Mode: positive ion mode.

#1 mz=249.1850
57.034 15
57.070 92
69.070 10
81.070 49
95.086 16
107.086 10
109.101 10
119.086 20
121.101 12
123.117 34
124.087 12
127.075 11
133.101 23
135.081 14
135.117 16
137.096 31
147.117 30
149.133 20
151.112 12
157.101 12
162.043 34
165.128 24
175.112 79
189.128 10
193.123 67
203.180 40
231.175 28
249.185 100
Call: Composition C16H25O2+; not identified further. It comes off at 367 s.
Assigned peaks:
m/z 249.185 C16H25O2+ precursor
m/z 231.175 C16H23O+ (loss of H2O)
m/z 203.180 C15H23+ (loss of CH2O2)
m/z 193.123 C12H17O2+ (loss of C4H8)
m/z 189.128 C13H17O+ (loss of C3H8O)
m/z 175.112 C12H15O+ (loss of C4H10O)
m/z 165.128 C11H17O+ (loss of C5H8O)
m/z 151.112 C10H15O+ (loss of C6H10O)
m/z 149.133 C11H17+
m/z 147.117 C11H15+
m/z 137.096 C9H13O+
m/z 135.117 C10H15+
m/z 135.081 C9H11O+
m/z 133.101 C10H13+
m/z 127.075 C7H11O2+
m/z 123.117 C9H15+
m/z 121.101 C9H13+
m/z 119.086 C9H11+
m/z 109.101 C8H13+
m/z 107.086 C8H11+
m/z 95.086 C7H11+
m/z 81.070 C6H9+
m/z 69.070 C5H9+
m/z 57.070 C4H9+
m/z 57.034 C3H5O+

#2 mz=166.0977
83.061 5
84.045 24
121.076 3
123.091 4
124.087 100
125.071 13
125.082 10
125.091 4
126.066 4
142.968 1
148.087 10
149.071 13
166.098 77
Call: Composition C8H12N3O+; not identified further. It comes off at 367 s.
Assigned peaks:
m/z 166.098 C8H12N3O+ precursor
m/z 149.071 C8H9N2O+ (loss of NH3)
m/z 148.087 C8H10N3+ (loss of H2O)
m/z 126.066 C5H8N3O+ (loss of C3H4)
m/z 125.071 C6H9N2O+ (loss of C2H3N)
m/z 124.087 C6H10N3+ (loss of C2H2O)
m/z 84.045 C4H6NO+ (loss of C4H6N2)
m/z 83.061 C4H7N2+ (loss of C4H5NO)

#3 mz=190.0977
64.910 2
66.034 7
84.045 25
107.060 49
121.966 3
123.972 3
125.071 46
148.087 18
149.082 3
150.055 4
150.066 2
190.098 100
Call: Likely formula C10H11N3O ([M+H]+, ion C10H12N3O+). It comes off at 372 s.
Possible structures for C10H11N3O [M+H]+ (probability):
Cc1cc(C)n2c(=O)cc(C)nc2n1 (in silico) (0.20)
not listed (0.80)
Assigned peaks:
m/z 190.098 C10H12N3O+ precursor
m/z 150.066 C7H8N3O+ (loss of C3H4)
m/z 148.087 C8H10N3+ (loss of C2H2O)
m/z 125.071 C6H9N2O+ (loss of C4H3N)
m/z 107.060 C6H7N2+ (loss of C4H5NO)
m/z 84.045 C4H6NO+
m/z 66.034 C4H4N+

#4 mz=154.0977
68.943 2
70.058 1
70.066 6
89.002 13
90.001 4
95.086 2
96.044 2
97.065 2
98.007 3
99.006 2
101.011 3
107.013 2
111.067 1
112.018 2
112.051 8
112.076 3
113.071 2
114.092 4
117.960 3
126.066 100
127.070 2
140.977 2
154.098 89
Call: Composition C7H12N3O+; not identified further. It comes off at 374 s.
Assigned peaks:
m/z 154.098 C7H12N3O+ precursor
m/z 126.066 C5H8N3O+ (loss of C2H4)
m/z 112.051 C4H6N3O+ (loss of C3H6)
m/z 70.066 C4H8N+ (loss of C3H4N2O)

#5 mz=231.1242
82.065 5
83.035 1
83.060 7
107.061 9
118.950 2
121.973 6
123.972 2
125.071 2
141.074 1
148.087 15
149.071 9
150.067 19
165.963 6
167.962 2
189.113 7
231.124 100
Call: Likely formula C12H14N4O ([M+H]+, ion C12H15N4O+). It comes off at 378 s.
Possible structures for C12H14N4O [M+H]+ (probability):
Cc1cc(-n2c(C)nc(C)cc2=O)nc(C)n1 (in silico) (0.06)
Cc1cc(N2N=C(C3CC3)CC2=O)nc(C)n1 (0.04)
not listed (0.90)
Assigned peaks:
m/z 231.124 C12H15N4O+ precursor
m/z 189.113 C10H13N4+ (loss of C2H2O)
m/z 150.067 C7H8N3O+ (loss of C5H7N)
m/z 149.071 C8H9N2O+ (loss of C4H6N2)
m/z 148.087 C8H10N3+ (loss of C4H5NO)
m/z 125.071 C6H9N2O+
m/z 107.061 C6H7N2+
m/z 83.060 C4H7N2+
m/z 82.065 C5H8N+

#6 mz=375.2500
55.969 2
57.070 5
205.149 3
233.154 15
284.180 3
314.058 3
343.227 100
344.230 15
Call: Likely formula C23H34O4 ([M+H]+, ion C23H35O4+). It comes off at 381 s.
Possible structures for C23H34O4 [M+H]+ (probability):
COC(=O)C1CCCCC1C(=O)c1cc(C(C)(C)C)c(O)c(C(C)(C)C)c1 (in silico) (0.10)
not listed (0.90)
Assigned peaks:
m/z 343.227 C22H31O3+ (loss of CH4O)
m/z 233.154 C15H21O2+
m/z 57.070 C4H9+

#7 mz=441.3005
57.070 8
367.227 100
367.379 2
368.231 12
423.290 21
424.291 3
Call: Best ion formula, uncertain: C28H41O4+. It comes off at 383 s.
Assigned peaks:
m/z 423.290 C28H39O3+ (loss of H2O)
m/z 367.227 C24H31O3+ (loss of C4H10O)
m/z 57.070 C4H9+

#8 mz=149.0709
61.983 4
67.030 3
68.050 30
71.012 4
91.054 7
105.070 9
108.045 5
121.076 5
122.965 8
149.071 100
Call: Composition C8H9N2O+; not identified further. It comes off at 388 s.
Assigned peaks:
m/z 149.071 C8H9N2O+ precursor
m/z 121.076 C7H9N2+ (loss of CO)
m/z 108.045 C6H6NO+ (loss of C2H3N)
m/z 91.054 C7H7+ (loss of CH2N2O)
m/z 68.050 C4H6N+ (loss of C4H3NO)
m/z 67.030 C3H3N2+ (loss of C5H6O)

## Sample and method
Source given for the study: environmental samples
Acquired on: Q Exactive
Preparation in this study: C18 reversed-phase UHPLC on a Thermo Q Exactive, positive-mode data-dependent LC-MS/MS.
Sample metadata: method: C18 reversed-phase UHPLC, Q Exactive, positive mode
Project: EMP 500 Metabolomics
MassIVE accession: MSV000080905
